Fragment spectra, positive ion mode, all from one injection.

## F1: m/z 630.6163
250.2535 Th / 13 "C17H32N+"
262.2531 Th / 100 "C18H32N+"
263.2566 Th / 13
264.2685 Th / 12 "C18H34N+"
280.2636 Th / 23 "C18H34NO+"
281.2668 Th / 3
282.2793 Th / 3
368.3892 Th / 3
612.6088 Th / 2
Composition C42H80NO2+; not identified further. Class: Fatty Acyls. RT 24.4 min.

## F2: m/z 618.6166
250.2532 Th / 7 "C17H32N+"
252.2688 Th / 8 "C17H34N+"
264.2686 Th / 66 "C18H34N+"
266.2843 Th / 13 "C18H36N+"
278.2841 Th / 100 "C19H36N+"
282.2790 Th / 12 "C18H36NO+"
296.2946 Th / 20 "C19H38NO+"
340.3574 Th / 2
600.6076 Th / 3
618.6122 Th / 2 "C41H80NO2+ precursor"
[M+H-H2O]+ of Cer 41:1;O2, C41H81NO3 (rule-based lipid annotation). Only the total of carbons and double bonds is known. RT 24.6 min.

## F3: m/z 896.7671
91.0546 Th / 4
93.0696 Th / 6 "C7H9+"
95.0850 Th / 16 "C7H11+"
105.0694 Th / 3
109.1012 Th / 10 "C8H13+"
121.1010 Th / 6 "C9H13+"
123.1168 Th / 9 "C9H15+"
133.1009 Th / 6 "C10H13+"
135.1180 Th / 5
149.1326 Th / 7 "C11H17+"
161.1311 Th / 5
163.1478 Th / 3
175.1497 Th / 3
263.2369 Th / 14 "C18H31O+"
337.2726 Th / 6 "C21H37O3+"
348.1075 Th / 3
505.9254 Th / 3
585.5868 Th / 3
597.4851 Th / 6 "C39H65O4+"
599.5030 Th / 100 "C39H67O4+"
601.5184 Th / 6 "C39H69O4+"
610.3984 Th / 3
891.2849 Th / 3
triacylglycerol; TG 54:6; C57H98O6; [M+NH4]+. RT 26.7 min.

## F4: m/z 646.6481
264.2690 Th / 7 "C18H34N+"
266.2847 Th / 13 "C18H36N+"
278.2844 Th / 100 "C19H36N+"
279.2876 Th / 10
296.2949 Th / 22 "C19H38NO+"
297.2983 Th / 2
368.3892 Th / 3
Composition C43H84NO2+; not identified further. Class: Sphingolipids. RT 25.4 min.

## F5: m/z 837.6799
146.9818 Th / 13 "C2H5NaO4P+"
614.6229 Th / 2
632.6345 Th / 2
654.6157 Th / 100
655.6193 Th / 28
778.6078 Th / 46 "C44H86NNaO6P+ (loss of C3H9N)"
779.6128 Th / 14
837.6819 Th / 4 "C47H95N2NaO6P+ precursor"
C47H95N2NaO6P+; most likely C47H95N2O6P as [M+Na]+. No structure assigned. Class: Sphingolipids. RT 23.9 min.

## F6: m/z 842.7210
91.0539 Th / 9 "C7H7+"
93.0695 Th / 19 "C7H9+"
95.0852 Th / 47 "C7H11+"
97.1008 Th / 11 "C7H13+"
107.0853 Th / 19 "C8H11+"
109.1009 Th / 32 "C8H13+"
119.0856 Th / 15 "C9H11+"
121.1010 Th / 32 "C9H13+"
123.1167 Th / 24 "C9H15+"
133.1013 Th / 13 "C10H13+"
135.1168 Th / 28 "C10H15+"
137.1325 Th / 10 "C10H17+"
147.1166 Th / 14 "C11H15+"
149.1323 Th / 14 "C11H17+"
159.1171 Th / 8 "C12H15+"
161.1324 Th / 17 "C12H17+"
163.1479 Th / 20 "C12H19+"
175.1476 Th / 9 "C13H19+"
243.2112 Th / 11 "C18H27+"
261.2219 Th / 16 "C18H29O+"
263.2369 Th / 13 "C18H31O+"
285.2414 Th / 16 "C17H33O3+"
311.2579 Th / 11 "C19H35O3+"
313.2720 Th / 10
337.2730 Th / 20 "C21H37O3+"
339.2893 Th / 8 "C21H39O3+"
543.4402 Th / 10 "C35H59O4+"
545.4562 Th / 69 "C35H61O4+"
547.4717 Th / 100 "C35H63O4+"
549.4868 Th / 36 "C35H65O4+"
569.4562 Th / 28 "C37H61O4+"
571.4708 Th / 22 "C37H63O4+"
573.4864 Th / 19 "C37H65O4+"
575.5029 Th / 17 "C37H67O4+"
597.4874 Th / 47 "C39H65O4+"
599.5024 Th / 14 "C39H67O4+"
triacylglycerol; TG 50:5; C53H92O6; [M+NH4]+. RT 26.3 min.

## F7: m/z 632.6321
252.2688 Th / 13 "C17H34N+"
264.2685 Th / 100 "C18H34N+"
282.2792 Th / 21 "C18H36NO+"
368.3888 Th / 2
614.6227 Th / 2
Fragments are those of a ceramide. Mass fits Cer 18:1;O2/24:0, C42H83NO3, as [M+H-H2O]+. RT 25.3 min.

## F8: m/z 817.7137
124.9998 Th / 5 "C2H6O4P+"
184.0735 Th / 100 "C5H15NO4P+"
185.0769 Th / 8
758.5823 Th / 6
759.5859 Th / 3
SM 42:0;O2, C47H97N2O6P, [M+H]+; sphingomyelin by its class-specific fragments. RT 24.4 min.

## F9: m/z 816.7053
243.2055 Th / 3
261.2279 Th / 4
495.4299 Th / 2
517.4476 Th / 15 "C30H61O6+"
519.4703 Th / 22
521.4621 Th / 62
543.4302 Th / 21 "C34H57NO4+•"
545.4584 Th / 20 "C35H61O4+"
547.4698 Th / 11 "C35H63O4+"
549.4767 Th / 6
571.4918 Th / 19 "C34H67O6+"
573.5070 Th / 22 "C34H69O6+"
575.4964 Th / 44
577.5198 Th / 4
599.5351 Th / 9
601.5078 Th / 27 "C38H67NO4+•"
603.5448 Th / 4
781.6714 Th / 19 "C51H89O5+ (loss of H2O + NH3)"
799.0709 Th / 4
799.7079 Th / 100 "C51H93NO5+•"
816.7102 Th / 4 "C51H94NO6+ precursor"
Composition C51H94NO6+; not identified further. Class: Glycerolipids. RT 26.2 min.

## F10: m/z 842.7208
93.0696 Th / 7 "C7H9+"
95.0852 Th / 26 "C7H11+"
97.1005 Th / 7 "C7H13+"
105.0697 Th / 5 "C8H9+"
107.0852 Th / 12 "C8H11+"
109.1010 Th / 19 "C8H13+"
109.8509 Th / 4
121.1008 Th / 21 "C9H13+"
123.1170 Th / 13 "C9H15+"
133.1005 Th / 6 "C10H13+"
135.1167 Th / 22 "C10H15+"
137.1331 Th / 7 "C10H17+"
147.1171 Th / 5 "C11H15+"
149.1322 Th / 10 "C11H17+"
161.1329 Th / 9 "C12H17+"
163.1482 Th / 5 "C12H19+"
188.8227 Th / 4
191.1786 Th / 6 "C14H23+"
209.1880 Th / 7
237.2229 Th / 13
245.2263 Th / 6 "C18H29+"
261.2201 Th / 10
263.2370 Th / 11 "C18H31O+"
317.2517 Th / 4
318.6872 Th / 4
337.2763 Th / 4
359.0094 Th / 4
543.4371 Th / 12
545.4559 Th / 100 "C35H61O4+"
547.4700 Th / 43 "C35H63O4+"
571.4716 Th / 55 "C37H63O4+"
573.4879 Th / 17 "C37H65O4+"
599.5007 Th / 49
674.8018 Th / 4
677.9428 Th / 4
842.7167 Th / 27 "C53H96NO6+ precursor"
triacylglycerol; TG 50:5; C53H92O6; [M+NH4]+. RT 26.1 min.

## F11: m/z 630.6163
252.2689 Th / 14 "C17H34N+"
264.2685 Th / 100 "C18H34N+"
265.2718 Th / 10
282.2793 Th / 22 "C18H36NO+"
283.2823 Th / 2
612.6088 Th / 2
ceramide; Cer 18:1;O2/24:1; C42H81NO3; [M+H-H2O]+. RT 24.3 min.

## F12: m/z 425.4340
95.0852 Th / 24 "C7H11+"
97.0645 Th / 12 "C6H9O+"
97.1009 Th / 33 "C7H13+"
101.0595 Th / 12 "C5H9O2+"
103.0751 Th / 50 "C5H11O2+"
107.0853 Th / 14 "C8H11+"
109.1010 Th / 20 "C8H13+"
111.0802 Th / 13 "C7H11O+"
111.1167 Th / 15 "C8H15+"
117.0909 Th / 24 "C6H13O2+"
121.1010 Th / 25 "C9H13+"
123.1168 Th / 12 "C9H15+"
125.0960 Th / 23 "C8H13O+"
131.1065 Th / 13 "C7H15O2+"
135.1168 Th / 32 "C10H15+"
139.1117 Th / 30 "C9H15O+"
145.1223 Th / 10 "C8H17O2+"
149.1323 Th / 29 "C11H17+"
153.1273 Th / 22 "C10H17O+"
159.1379 Th / 11 "C9H19O2+"
163.1481 Th / 22 "C12H19+"
167.1431 Th / 15 "C11H19O+"
173.1535 Th / 13 "C10H21O2+"
177.1638 Th / 15 "C13H21+"
181.1587 Th / 12 "C12H21O+"
187.1692 Th / 14 "C11H23O2+"
201.1849 Th / 17 "C12H25O2+"
215.2006 Th / 17 "C13H27O2+"
229.2160 Th / 16 "C14H29O2+"
243.2318 Th / 16 "C15H31O2+"
257.2476 Th / 15 "C16H33O2+"
271.2629 Th / 14 "C17H35O2+"
285.2789 Th / 12 "C18H37O2+"
299.2943 Th / 10 "C19H39O2+"
313.3102 Th / 10 "C20H41O2+"
425.4354 Th / 100 "C28H57O2+ precursor"
Composition C28H57O2+; not identified further. RT 24.1 min.

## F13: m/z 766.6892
95.0852 Th / 36 "C7H11+"
97.1009 Th / 13 "C7H13+"
109.1010 Th / 25 "C8H13+"
111.1167 Th / 8 "C8H15+"
121.1010 Th / 11 "C9H13+"
123.1168 Th / 14 "C9H15+"
135.1168 Th / 12 "C10H15+"
137.1325 Th / 10 "C10H17+"
149.1325 Th / 5 "C11H17+"
151.1480 Th / 3
155.1430 Th / 14 "C10H19O+"
165.1639 Th / 3
183.1743 Th / 9 "C12H23O+"
209.1899 Th / 4
211.2059 Th / 10 "C14H27O+"
219.2109 Th / 3
237.2217 Th / 6 "C16H29O+"
239.2369 Th / 13 "C16H31O+"
247.2420 Th / 5 "C18H31+"
265.2524 Th / 15 "C18H33O+"
285.2426 Th / 2
313.2729 Th / 4
465.3947 Th / 3
467.4092 Th / 88 "C29H55O4+"
468.4120 Th / 7
493.4250 Th / 100 "C31H57O4+"
494.4279 Th / 9
495.4410 Th / 39 "C31H59O4+"
496.4426 Th / 4
521.4564 Th / 68 "C33H61O4+"
522.4592 Th / 7
523.4720 Th / 20 "C33H63O4+"
549.4872 Th / 45 "C35H65O4+"
550.4914 Th / 5
577.5186 Th / 46 "C37H69O4+"
578.5211 Th / 5
Lipid: TG 44:1 (C47H88O6, [M+NH4]+). RT 26.5 min.

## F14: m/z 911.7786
95.0855 Th / 100 "C7H11+"
189.1760 Th / 89
693.5911 Th / 91 "C45H77N2O3+"
705.9309 Th / 87
Composition C57H103N2O6+; not identified further. Another ion of the same compound would help confirm this. RT 26.7 min.

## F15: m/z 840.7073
91.0539 Th / 15 "C7H7+"
93.0695 Th / 29 "C7H9+"
95.0852 Th / 47 "C7H11+"
105.0696 Th / 13 "C8H9+"
107.0853 Th / 23 "C8H11+"
109.1010 Th / 33 "C8H13+"
119.0855 Th / 21 "C9H11+"
121.1010 Th / 45 "C9H13+"
123.1167 Th / 22 "C9H15+"
131.0854 Th / 11 "C10H11+"
133.1010 Th / 22 "C10H13+"
135.1168 Th / 35 "C10H15+"
145.1010 Th / 9 "C11H13+"
147.1168 Th / 16 "C11H15+"
149.1324 Th / 18 "C11H17+"
159.1168 Th / 12 "C12H15+"
161.1324 Th / 25 "C12H17+"
163.1481 Th / 15 "C12H19+"
173.1324 Th / 10 "C13H17+"
175.1480 Th / 12 "C13H19+"
261.2213 Th / 23 "C18H29O+"
263.2369 Th / 15 "C18H31O+"
285.2421 Th / 11 "C17H33O3+"
311.2588 Th / 10 "C19H35O3+"
337.2737 Th / 22 "C21H37O3+"
543.4403 Th / 45 "C35H59O4+"
545.4558 Th / 100 "C35H61O4+"
547.4715 Th / 36 "C35H63O4+"
569.4561 Th / 20 "C37H61O4+"
571.4727 Th / 11 "C37H63O4+"
573.4861 Th / 10 "C37H65O4+"
595.4716 Th / 33 "C39H63O4+"
597.4872 Th / 18 "C39H65O4+"
599.5031 Th / 26 "C39H67O4+"
763.5065 Th / 11
775.5425 Th / 25
Lipid: TG 50:6 (C53H90O6, [M+NH4]+). RT 25.7 min.

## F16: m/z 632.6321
252.2693 Th / 15 "C17H34N+"
253.2728 Th / 2
264.2688 Th / 100 "C18H34N+"
265.2721 Th / 17
282.2796 Th / 24 "C18H36NO+"
283.2827 Th / 4
368.3895 Th / 4
ceramide; Cer 18:1;O2/24:0; C42H83NO3; [M+H-H2O]+. Double-bond positions are not determined. RT 25.1 min.

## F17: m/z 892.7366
91.0539 Th / 32 "C7H7+"
93.0695 Th / 47 "C7H9+"
95.0852 Th / 70 "C7H11+"
105.0697 Th / 28 "C8H9+"
107.0854 Th / 38 "C8H11+"
109.1011 Th / 42 "C8H13+"
119.0854 Th / 32 "C9H11+"
121.1010 Th / 58 "C9H13+"
123.1168 Th / 25 "C9H15+"
131.0855 Th / 18 "C10H11+"
133.1012 Th / 34 "C10H13+"
135.1168 Th / 43 "C10H15+"
137.1326 Th / 12 "C10H17+"
145.1012 Th / 20 "C11H13+"
147.1167 Th / 25 "C11H15+"
149.1324 Th / 28 "C11H17+"
159.1170 Th / 20 "C12H15+"
161.1325 Th / 38 "C12H17+"
163.1480 Th / 31 "C12H19+"
173.1324 Th / 20 "C13H17+"
175.1481 Th / 22 "C13H19+"
243.2109 Th / 16 "C18H27+"
259.2053 Th / 13 "C18H27O+"
261.2216 Th / 35 "C18H29O+"
263.2371 Th / 29 "C18H31O+"
335.2577 Th / 15 "C21H35O3+"
337.2739 Th / 32 "C21H37O3+"
338.2790 Th / 13
595.4714 Th / 48 "C39H63O4+"
596.4750 Th / 54
597.4871 Th / 78 "C39H65O4+"
598.4912 Th / 100
599.5023 Th / 22 "C39H67O4+"
600.5059 Th / 27
875.7131 Th / 27 "C57H95O6+ (loss of NH3)"
876.7126 Th / 32
Level 3: TG 54:8 | C57H94O6 | [M+NH4]+. RT 25.9 min.

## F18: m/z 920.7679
91.0539 Th / 31 "C7H7+"
93.0695 Th / 27 "C7H9+"
95.0852 Th / 55 "C7H11+"
105.0696 Th / 29 "C8H9+"
107.0853 Th / 19 "C8H11+"
109.1010 Th / 27 "C8H13+"
117.0697 Th / 12 "C9H9+"
119.0853 Th / 29 "C9H11+"
121.1009 Th / 36 "C9H13+"
123.1167 Th / 18 "C9H15+"
131.0859 Th / 16 "C10H11+"
133.1010 Th / 32 "C10H13+"
135.1167 Th / 26 "C10H15+"
137.1329 Th / 13 "C10H17+"
147.1168 Th / 18 "C11H15+"
149.1321 Th / 18 "C11H17+"
159.1167 Th / 13 "C12H15+"
161.1327 Th / 14 "C12H17+"
171.1163 Th / 12 "C13H15+"
173.1321 Th / 13 "C13H17+"
175.1479 Th / 17 "C13H19+"
203.1794 Th / 28 "C15H23+"
204.1820 Th / 12
263.2362 Th / 24 "C18H31O+"
269.2265 Th / 17 "C20H29+"
285.2207 Th / 13 "C20H29O+"
287.2367 Th / 17 "C20H31O+"
337.2739 Th / 45 "C21H37O3+"
338.2773 Th / 23
599.5026 Th / 41 "C39H67O4+"
600.5071 Th / 61
623.5034 Th / 24 "C41H67O4+"
624.5060 Th / 32
886.7375 Th / 16 "C59H98O5+•"
903.7368 Th / 11
904.7465 Th / 100
[M+NH4]+ of TG 56:8, C59H98O6 (rule-based lipid annotation). RT 26.5 min.

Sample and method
Organism: Homo sapiens
Preparation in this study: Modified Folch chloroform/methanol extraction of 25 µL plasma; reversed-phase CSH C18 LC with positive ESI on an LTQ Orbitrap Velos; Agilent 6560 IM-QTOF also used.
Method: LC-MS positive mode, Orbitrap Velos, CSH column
Extract: modified Folch chloroform/methanol
Material: plasma
Data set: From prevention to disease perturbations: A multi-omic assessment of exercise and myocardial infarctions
